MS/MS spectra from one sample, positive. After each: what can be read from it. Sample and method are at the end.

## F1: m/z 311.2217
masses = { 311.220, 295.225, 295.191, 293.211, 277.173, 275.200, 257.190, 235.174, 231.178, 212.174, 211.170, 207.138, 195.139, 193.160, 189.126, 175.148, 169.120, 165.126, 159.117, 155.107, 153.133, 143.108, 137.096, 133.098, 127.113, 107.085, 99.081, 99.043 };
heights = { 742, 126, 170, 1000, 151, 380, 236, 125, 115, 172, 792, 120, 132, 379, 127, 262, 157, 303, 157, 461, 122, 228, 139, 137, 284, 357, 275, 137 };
ion = ["C18H31O4+ (precursor)", "", "C17H27O4+", "C18H29O3+", "", "C18H27O2+", "C18H25O+", "", "", "", "C13H23O2+", "C13H19O2+", "", "C13H21O+", "", "C13H19+", "", "", "C12H15+", "C9H15O2+", "", "", "C9H13O+", "", "C8H15O+", "C8H11+", "C6H11O+", "C5H7O2+"]
Assignment: The ion is C18H31O4+. Observed at 4.2 min.

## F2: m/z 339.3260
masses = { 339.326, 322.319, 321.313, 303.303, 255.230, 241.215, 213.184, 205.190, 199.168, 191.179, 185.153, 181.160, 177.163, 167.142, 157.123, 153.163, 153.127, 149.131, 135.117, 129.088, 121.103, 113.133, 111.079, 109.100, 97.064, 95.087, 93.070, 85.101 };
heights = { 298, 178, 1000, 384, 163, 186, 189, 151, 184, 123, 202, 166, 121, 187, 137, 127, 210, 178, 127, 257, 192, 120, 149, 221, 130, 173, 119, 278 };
ion = ["C22H43O2+ (precursor)", "", "C22H41O+", "C22H39+", "C16H31O2+", "C15H29O2+", "C13H25O2+", "", "C12H23O2+", "", "C11H21O2+", "", "C13H21+", "C11H19O+", "C9H17O2+", "C11H21+", "C10H17O+", "", "C10H15+", "", "", "C8H17+", "", "", "C6H9O+", "C7H11+", "C7H9+", "C6H13+"]
Assignment: The ion is C22H43O2+. Class: Fatty Acyls. Observed at 8.0 min.

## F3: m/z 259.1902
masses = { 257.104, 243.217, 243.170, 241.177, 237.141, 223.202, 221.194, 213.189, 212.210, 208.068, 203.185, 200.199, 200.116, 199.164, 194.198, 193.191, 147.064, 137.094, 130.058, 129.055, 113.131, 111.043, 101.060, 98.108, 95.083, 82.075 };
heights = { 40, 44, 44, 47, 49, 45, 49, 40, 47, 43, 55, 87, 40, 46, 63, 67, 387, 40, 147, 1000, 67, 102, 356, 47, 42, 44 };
ion = ["", "", "", "", "", "", "", "", "", "", "", "", "", "", "", "", "C6H11O4+", "", "", "C6H9O3+", "", "", "C5H9O2+", "", "", ""]
Assignment: Ion C14H27O4+, likely [M+H]+ of C14H26O4; structure open. Observed at 6.0 min.
Ranked candidates for C14H26O4 [M+H]+: Diisobutyl adipate, CC(C)COC(=O)CCCCC(=O)OCC(C)C 0.06; dibutyladipate, CCCCOC(=O)CCCCC(=O)OCCCC 0.05; Mono(2-ethylhexyl) adipate, CCCCC(CC)COC(=O)CCCCC(=O)O 0.05; not listed 0.84

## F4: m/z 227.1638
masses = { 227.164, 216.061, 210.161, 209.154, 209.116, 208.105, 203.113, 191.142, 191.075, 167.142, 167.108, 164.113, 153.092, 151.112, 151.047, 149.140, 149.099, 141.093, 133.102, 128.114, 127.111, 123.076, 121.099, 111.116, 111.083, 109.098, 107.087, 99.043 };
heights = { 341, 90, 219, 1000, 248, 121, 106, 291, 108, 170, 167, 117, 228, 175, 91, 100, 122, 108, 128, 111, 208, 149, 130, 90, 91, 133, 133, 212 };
ion = ["C13H23O3+ (precursor)", "", "", "C13H21O2+", "", "", "", "C13H19O+", "", "C11H19O+", "", "", "C9H13O2+", "C10H15O+", "", "", "", "", "C10H13+", "", "C8H15O+", "", "", "C8H15+", "", "", "", "C5H7O2+"]
Assignment: The ion is C13H23O3+. Observed at 4.6 min.

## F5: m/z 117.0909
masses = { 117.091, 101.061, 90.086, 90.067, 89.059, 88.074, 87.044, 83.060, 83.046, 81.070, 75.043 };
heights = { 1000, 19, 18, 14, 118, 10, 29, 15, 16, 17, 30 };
ion = ["C6H13O2+ (precursor)", "", "", "", "C4H9O2+", "", "C4H7O2+", "", "", "C6H9+", "C3H7O2+"]
Assignment: Ion C6H13O2+, likely [M+H]+ of C6H12O2; structure open. Class: Fatty Acyls. Observed at 3.9 min.
Ranked candidates for C6H12O2 [M+H]+: hexanoate, CCCCCC(=O)O 0.37; 4-Methylvaleric acid, CC(C)CCC(=O)O 0.07; 2-Methylvaleric Acid, CCCC(C)C(=O)O 0.04; 2,2-dimethylbutyric acid, CCC(C)(C)C(=O)O 0.03; 2-ethylbutyric acid, CCC(CC)C(=O)O 0.03; not listed 0.46

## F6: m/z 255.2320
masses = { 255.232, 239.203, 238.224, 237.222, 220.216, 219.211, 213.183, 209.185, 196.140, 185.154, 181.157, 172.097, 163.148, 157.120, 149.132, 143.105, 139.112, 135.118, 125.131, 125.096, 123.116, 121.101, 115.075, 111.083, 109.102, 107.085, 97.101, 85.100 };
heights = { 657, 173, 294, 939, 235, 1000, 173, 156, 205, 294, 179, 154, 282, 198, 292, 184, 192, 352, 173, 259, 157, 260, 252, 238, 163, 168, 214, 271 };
ion = ["C16H31O2+ (precursor)", "", "", "C16H29O+", "", "C16H27+", "", "", "", "C11H21O2+", "", "", "", "", "", "", "C9H15O+", "C10H15+", "", "C8H13O+", "C9H15+", "C9H13+", "C6H11O2+", "", "C8H13+", "C8H11+", "C7H13+", "C6H13+"]
Assignment: The ion is C16H31O2+. Observed at 6.1 min.
Ranked candidates for C16H30O2 [M+H]+: 5-hexadecanolide, CCCCCCCCCCCC1CCCC(=O)O1 0.12; 5-Dodecyldihydro-2(3H)-furanone, CCCCCCCCCCCCC1CCC(=O)O1 0.04; not listed 0.84

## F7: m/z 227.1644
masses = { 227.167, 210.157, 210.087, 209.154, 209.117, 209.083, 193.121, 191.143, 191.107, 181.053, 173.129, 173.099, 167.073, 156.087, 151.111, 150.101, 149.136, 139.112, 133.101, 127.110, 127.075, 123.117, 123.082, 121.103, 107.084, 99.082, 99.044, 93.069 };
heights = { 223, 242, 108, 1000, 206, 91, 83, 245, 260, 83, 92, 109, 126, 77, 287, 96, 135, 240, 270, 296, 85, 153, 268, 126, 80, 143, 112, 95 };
ion = ["C13H23O3+ (precursor)", "", "", "C13H21O2+", "", "", "", "C13H19O+", "", "", "", "", "", "", "C10H15O+", "", "", "C9H15O+", "C10H13+", "", "C7H11O2+", "C9H15+", "C8H11O+", "", "", "", "C5H7O2+", "C7H9+"]
Assignment: The ion is C13H23O3+. Observed at 3.3 min.

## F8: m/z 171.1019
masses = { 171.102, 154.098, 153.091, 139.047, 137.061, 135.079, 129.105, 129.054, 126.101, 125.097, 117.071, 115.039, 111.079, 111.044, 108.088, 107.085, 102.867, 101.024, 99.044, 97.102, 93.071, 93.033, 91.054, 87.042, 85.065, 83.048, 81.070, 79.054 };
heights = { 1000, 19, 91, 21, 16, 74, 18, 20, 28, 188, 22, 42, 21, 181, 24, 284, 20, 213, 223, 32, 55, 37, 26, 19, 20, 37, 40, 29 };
ion = ["C9H15O3+ (precursor)", "", "C9H13O2+", "", "", "", "", "C6H9O3+", "", "C8H13O+", "", "C5H7O3+", "", "C6H7O2+", "", "C8H11+", "", "C4H5O3+", "C5H7O2+", "C7H13+", "C7H9+", "C6H5O+", "C7H7+", "", "C5H9O+", "C5H7O+", "C6H9+", "C6H7+"]
Assignment: The ion is C9H15O3+. Observed at 4.4 min.

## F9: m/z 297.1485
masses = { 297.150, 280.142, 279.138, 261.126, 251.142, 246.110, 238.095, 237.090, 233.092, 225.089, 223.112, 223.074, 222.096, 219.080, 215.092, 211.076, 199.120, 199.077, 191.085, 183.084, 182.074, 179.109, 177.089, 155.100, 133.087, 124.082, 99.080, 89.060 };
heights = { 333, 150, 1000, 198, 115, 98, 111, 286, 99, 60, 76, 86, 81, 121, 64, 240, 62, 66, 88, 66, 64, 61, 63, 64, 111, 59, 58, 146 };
ion = ["C19H21O3+ (precursor)", "", "C19H19O2+", "C19H17O+", "C18H19O+", "", "", "C16H13O2+", "", "", "C16H15O+", "C15H11O2+", "", "C16H11O+", "", "C14H11O2+", "", "", "C15H11+", "", "", "", "", "", "", "", "C6H11O+", ""]
Assignment: Ion C19H21O3+, likely [M+H]+ of C19H20O3; structure open. Observed at 3.4 min.

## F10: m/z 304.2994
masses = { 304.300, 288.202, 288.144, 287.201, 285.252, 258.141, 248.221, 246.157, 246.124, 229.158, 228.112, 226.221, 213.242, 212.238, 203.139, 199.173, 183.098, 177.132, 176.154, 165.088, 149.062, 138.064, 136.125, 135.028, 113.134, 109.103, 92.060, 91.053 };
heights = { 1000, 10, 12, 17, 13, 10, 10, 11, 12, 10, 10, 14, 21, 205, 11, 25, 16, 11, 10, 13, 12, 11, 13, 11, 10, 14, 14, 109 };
ion = ["C21H38N+ (precursor)", "", "", "", "", "", "", "", "", "", "", "", "", "C14H30N+", "", "", "", "", "", "", "", "", "", "", "", "", "", "C7H7+"]
Assignment: The ion is C21H38N+. Observed at 5.9 min.

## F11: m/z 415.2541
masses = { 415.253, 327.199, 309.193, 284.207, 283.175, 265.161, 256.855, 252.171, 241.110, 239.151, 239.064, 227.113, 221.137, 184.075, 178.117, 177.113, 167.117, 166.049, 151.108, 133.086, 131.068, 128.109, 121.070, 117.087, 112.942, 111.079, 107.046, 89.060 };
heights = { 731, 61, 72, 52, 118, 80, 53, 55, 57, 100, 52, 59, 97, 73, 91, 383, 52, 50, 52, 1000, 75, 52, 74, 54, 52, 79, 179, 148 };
ion = ["C18H39O10+ (precursor)", "", "C14H29O7+", "", "C12H27O7+", "", "", "", "", "", "", "C8H19O7+", "C10H21O5+", "", "", "C8H17O4+", "", "", "", "C6H13O3+", "", "", "", "", "", "", "", "C4H9O2+"]
Assignment: The ion is C18H39O10+. Class: Organooxygen compounds. Possibly formed in the source. Observed at 3.0 min.

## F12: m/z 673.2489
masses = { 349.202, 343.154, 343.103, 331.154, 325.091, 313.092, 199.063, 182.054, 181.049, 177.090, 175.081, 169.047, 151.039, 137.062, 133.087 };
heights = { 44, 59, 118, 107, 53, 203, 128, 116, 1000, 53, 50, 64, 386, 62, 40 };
ion = ["C20H29O5+", "C20H23O5+", "C15H19O9+", "C19H23O5+", "C15H17O8+", "C14H17O8+", "", "", "C9H9O4+", "C11H13O2+", "", "", "C8H7O3+", "", "C6H13O3+"]
Assignment: Ion C34H41O14+, likely [M+H]+ of C34H40O14; structure open. Observed at 3.9 min.

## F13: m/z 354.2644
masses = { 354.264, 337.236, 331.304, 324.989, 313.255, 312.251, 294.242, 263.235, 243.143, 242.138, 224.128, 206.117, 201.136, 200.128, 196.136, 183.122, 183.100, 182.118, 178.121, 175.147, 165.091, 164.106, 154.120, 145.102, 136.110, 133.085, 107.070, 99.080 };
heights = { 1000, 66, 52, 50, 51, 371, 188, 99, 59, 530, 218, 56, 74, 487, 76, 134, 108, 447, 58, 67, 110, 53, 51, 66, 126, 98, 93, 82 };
ion = ["C20H36NO4+ (precursor)", "C20H33O4+", "", "", "", "C18H34NO3+", "C18H32NO2+", "", "", "C12H20NO4+", "C12H18NO3+", "", "", "C10H18NO3+", "", "", "", "C10H16NO2+", "", "C13H19+", "C10H13O2+", "C10H14NO+", "", "C11H13+", "", "", "C4H11O3+", "C6H11O+"]
Assignment: The ion is C20H36NO4+. Observed at 6.3 min.

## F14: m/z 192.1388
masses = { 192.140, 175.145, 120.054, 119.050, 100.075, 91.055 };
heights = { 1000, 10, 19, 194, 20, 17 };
ion = ["C12H18NO+ (precursor)", "", "", "C8H7O+", "C5H10NO+", "C7H7+"]
Assignment: Best structure, with high confidence: DEET, CCN(CC)C(=O)c1cccc(C)c1 (C12H17NO, [M+H]+). Observed at 4.7 min.
Ranked candidates for C12H17NO [M+H]+: DEET, CCN(CC)C(=O)c1cccc(C)c1 0.92; not listed 0.08

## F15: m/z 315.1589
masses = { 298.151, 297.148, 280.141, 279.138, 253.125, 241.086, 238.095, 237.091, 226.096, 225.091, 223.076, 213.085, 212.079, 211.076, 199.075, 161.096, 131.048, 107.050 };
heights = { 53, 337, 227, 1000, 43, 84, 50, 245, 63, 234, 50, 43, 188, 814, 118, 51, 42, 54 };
ion = ["", "C19H21O3+", "", "C19H19O2+", "", "C15H13O3+", "", "C16H13O2+", "", "C15H13O2+", "", "", "", "C14H11O2+", "C13H11O2+", "C11H13O+", "", "C7H7O+"]
Assignment: The ion is C19H23O4+. Observed at 3.9 min.

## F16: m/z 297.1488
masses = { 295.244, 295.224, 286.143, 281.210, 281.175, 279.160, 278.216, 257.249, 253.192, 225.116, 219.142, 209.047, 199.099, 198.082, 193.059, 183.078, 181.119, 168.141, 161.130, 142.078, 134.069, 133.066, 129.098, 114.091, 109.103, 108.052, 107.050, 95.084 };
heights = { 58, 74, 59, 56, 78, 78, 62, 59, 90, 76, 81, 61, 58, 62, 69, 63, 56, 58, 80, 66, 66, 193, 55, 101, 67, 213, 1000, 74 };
ion = ["", "", "", "", "", "", "", "", "", "", "", "", "", "", "", "", "", "", "", "", "", "C9H9O+", "", "", "", "", "C7H7O+", ""]
Assignment: The ion is C19H21O3+. Observed at 4.8 min.

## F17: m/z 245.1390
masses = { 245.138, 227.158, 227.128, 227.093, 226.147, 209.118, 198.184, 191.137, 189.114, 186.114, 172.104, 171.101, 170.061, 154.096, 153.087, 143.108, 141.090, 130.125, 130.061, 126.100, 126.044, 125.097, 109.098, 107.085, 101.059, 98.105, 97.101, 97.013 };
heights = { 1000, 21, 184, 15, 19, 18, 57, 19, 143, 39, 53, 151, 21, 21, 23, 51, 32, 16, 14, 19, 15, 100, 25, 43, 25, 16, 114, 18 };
ion = ["C12H21O5+ (precursor)", "", "C12H19O4+", "", "", "C12H17O3+", "", "", "", "", "", "C9H15O3+", "", "", "", "C8H15O2+", "C8H13O2+", "", "", "", "", "C8H13O+", "", "C8H11+", "C5H9O2+", "", "C7H13+", "CH5O5+"]
Assignment: The ion is C12H21O5+. Observed at 3.6 min.

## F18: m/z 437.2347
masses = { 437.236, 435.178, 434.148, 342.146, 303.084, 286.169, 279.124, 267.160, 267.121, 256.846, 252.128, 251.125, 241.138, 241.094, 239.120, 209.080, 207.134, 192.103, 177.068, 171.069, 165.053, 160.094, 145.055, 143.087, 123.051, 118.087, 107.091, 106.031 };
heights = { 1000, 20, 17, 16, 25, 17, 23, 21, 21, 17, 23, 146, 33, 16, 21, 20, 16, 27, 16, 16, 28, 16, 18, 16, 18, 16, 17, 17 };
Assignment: Not annotated. Observed at 3.0 min.

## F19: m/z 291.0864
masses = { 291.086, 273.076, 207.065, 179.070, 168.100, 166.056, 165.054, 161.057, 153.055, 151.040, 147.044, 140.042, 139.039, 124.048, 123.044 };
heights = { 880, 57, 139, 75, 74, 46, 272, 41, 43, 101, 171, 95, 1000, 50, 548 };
ion = ["C15H15O6+ (precursor)", "C15H13O5+", "C11H11O4+", "C10H11O3+", "", "", "C9H9O3+", "", "C8H9O3+", "C8H7O3+", "C9H7O2+", "", "C7H7O3+", "", "C7H7O2+"]
Assignment: epicatechin, C15H14O6, [M+H]+, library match (level 2). SMILES c12cc(O)cc(O)c1CC(O)C(c1ccc(O)c(O)c1)O2 Ambiguous: 3`,4,4`,5,7-Pentahydroxyflavan (Oc1cc(O)c2c(c1)OC(c1ccc(O)c(O)c1)CC2O) fits too. (Flavonoids). Observed at 2.8 min.

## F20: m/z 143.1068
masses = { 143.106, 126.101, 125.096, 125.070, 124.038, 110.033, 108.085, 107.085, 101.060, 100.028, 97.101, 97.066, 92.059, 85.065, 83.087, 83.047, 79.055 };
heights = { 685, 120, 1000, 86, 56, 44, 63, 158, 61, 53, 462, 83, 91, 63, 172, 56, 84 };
ion = ["C8H15O2+ (precursor)", "", "C8H13O+", "", "", "", "", "C8H11+", "C5H9O2+", "", "C7H13+", "C6H9O+", "", "C5H9O+", "C6H11+", "", "C6H7+"]
Assignment: Ion C8H15O2+, likely [M+H]+ of C8H14O2; structure open. Class: Lactones. Observed at 3.3 min.
Ranked candidates for C8H14O2 [M+H]+: CCCC1CCCC(=O)O1 0.34; gamma-Octanolactone, CCCCC1CCC(=O)O1 0.12; not listed 0.54

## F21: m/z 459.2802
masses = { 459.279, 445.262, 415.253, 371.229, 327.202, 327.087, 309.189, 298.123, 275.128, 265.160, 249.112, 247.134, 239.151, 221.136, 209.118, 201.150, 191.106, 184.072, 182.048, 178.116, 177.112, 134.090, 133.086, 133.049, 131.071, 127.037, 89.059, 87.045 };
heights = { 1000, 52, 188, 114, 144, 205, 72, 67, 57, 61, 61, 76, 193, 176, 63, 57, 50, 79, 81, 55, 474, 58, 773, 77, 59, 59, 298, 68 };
ion = ["C20H43O11+ (precursor)", "", "C18H39O10+", "C16H35O9+", "C14H31O8+", "", "C14H29O7+", "", "", "", "", "", "", "", "", "", "", "", "", "", "C8H17O4+", "", "C6H13O3+", "", "C6H11O3+", "", "C4H9O2+", ""]
Assignment: Level 3: C20H42O11 | [M+H]+ | decaethylene glycol or isomer | OCCOCCOCCOCCOCCOCCOCCOCCOCCOCCO. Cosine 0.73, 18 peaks. Observed at 3.1 min.

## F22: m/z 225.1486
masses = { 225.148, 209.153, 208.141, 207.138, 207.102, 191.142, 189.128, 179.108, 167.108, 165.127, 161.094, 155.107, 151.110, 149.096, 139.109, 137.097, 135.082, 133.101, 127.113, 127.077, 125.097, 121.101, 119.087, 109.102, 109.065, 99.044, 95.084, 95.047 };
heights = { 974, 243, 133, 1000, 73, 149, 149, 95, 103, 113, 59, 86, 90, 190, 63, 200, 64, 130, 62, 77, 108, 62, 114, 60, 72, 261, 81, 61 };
ion = ["C13H21O3+ (precursor)", "", "", "C13H19O2+", "", "", "C13H17O+", "C11H15O2+", "", "C11H17O+", "", "C9H15O2+", "", "C10H13O+", "", "C9H13O+", "C9H11O+", "C10H13+", "C8H15O+", "", "C8H13O+", "C9H13+", "C9H11+", "C8H13+", "C7H9O+", "C5H7O2+", "", ""]
Assignment: Ion C13H21O3+, likely [M+H]+ of C13H20O3; structure open. Observed at 3.6 min.

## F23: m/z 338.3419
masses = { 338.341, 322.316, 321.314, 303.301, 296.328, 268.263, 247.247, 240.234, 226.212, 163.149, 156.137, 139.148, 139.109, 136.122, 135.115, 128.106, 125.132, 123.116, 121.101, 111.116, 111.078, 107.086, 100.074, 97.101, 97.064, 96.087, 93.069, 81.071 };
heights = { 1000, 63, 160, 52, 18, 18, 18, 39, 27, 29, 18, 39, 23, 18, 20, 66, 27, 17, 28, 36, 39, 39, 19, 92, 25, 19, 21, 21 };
ion = ["C22H44NO+ (precursor)", "", "C22H41O+", "", "", "C17H34NO+", "", "", "", "C12H19+", "", "C10H19+", "", "", "", "", "C9H17+", "C9H15+", "C9H13+", "C8H15+", "", "C8H11+", "", "C7H13+", "C6H9O+", "", "C7H9+", ""]
Assignment: Ion C22H44NO+, likely [M+H]+ of C22H43NO; structure open. Class: Fatty Acyls. Observed at 8.7 min.

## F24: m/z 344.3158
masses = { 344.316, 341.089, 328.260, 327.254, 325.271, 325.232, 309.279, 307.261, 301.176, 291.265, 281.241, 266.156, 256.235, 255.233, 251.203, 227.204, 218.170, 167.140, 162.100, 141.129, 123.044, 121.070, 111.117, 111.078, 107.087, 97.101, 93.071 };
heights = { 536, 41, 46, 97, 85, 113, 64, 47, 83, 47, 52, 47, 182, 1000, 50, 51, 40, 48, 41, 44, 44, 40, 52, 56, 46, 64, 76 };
ion = ["C20H42NO3+ (precursor)", "", "", "", "", "", "C20H37O2+", "", "", "", "", "", "", "C16H31O2+", "", "", "", "", "", "", "", "", "C8H15+", "", "C8H11+", "C7H13+", ""]
Assignment: The ion is C20H42NO3+. Observed at 5.9 min.

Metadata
Species: Homo sapiens
Acquired on: maXis
Material: house floor surface swab
Study: Amazon urbanization skin and environmental samples
Keywords: Amazon, skin, environment, urbanization
Repository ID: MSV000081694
